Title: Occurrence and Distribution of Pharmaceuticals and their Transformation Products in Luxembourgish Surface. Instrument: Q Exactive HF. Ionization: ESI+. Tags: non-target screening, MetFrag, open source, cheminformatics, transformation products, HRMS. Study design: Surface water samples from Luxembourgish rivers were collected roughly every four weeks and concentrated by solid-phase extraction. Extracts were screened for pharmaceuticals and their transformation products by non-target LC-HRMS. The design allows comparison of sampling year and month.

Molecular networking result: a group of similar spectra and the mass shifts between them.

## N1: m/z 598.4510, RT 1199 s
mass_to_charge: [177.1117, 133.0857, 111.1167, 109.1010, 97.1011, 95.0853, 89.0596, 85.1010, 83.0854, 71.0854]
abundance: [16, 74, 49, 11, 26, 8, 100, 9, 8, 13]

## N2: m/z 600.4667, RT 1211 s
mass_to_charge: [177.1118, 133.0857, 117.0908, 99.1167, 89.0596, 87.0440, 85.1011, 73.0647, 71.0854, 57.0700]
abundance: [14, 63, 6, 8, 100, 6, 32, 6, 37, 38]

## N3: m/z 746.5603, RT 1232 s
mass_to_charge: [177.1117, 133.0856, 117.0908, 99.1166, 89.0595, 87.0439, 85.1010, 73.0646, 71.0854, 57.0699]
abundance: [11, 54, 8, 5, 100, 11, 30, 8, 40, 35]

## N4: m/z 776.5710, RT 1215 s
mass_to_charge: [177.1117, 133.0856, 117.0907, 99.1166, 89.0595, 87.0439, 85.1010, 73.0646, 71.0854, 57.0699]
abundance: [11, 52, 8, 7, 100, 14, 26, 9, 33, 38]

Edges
N4 - N2: 176.1044 (+C8H16O4)
N3 - N2: 146.0936 (+C7H14O3)
N2 - N1: 2.0156 (+H2)

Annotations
N2: Putatively Polidocanol (C30H62O10, [M+NH4]+): CCCCCCCCCCCCOCCOCCOCCOCCOCCOCCOCCOCCOCCO Branching and double-bond position are not determined by this spectrum. (Organic oxygen compounds > Organooxygen compounds)
N4: Ion C38H82NO14+, likely [M+NH4]+ of C38H78O14; structure open.
N3: Ion C37H80NO13+, likely [M+NH4]+ of C37H76O13; structure open. Likely class: Organooxygen compounds. Estimated probability 0.98.
N1: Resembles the [M+NH4]+ spectrum of Polidocanol (CCCCCCCCCCCCOCCOCCOCCOCCOCCOCCOCCOCCOCCO, m/z 600.4681); the precursor differs by -H2. Likely C30H60O10, observed as [M+NH4]+. Treat the relationship as a lead only.
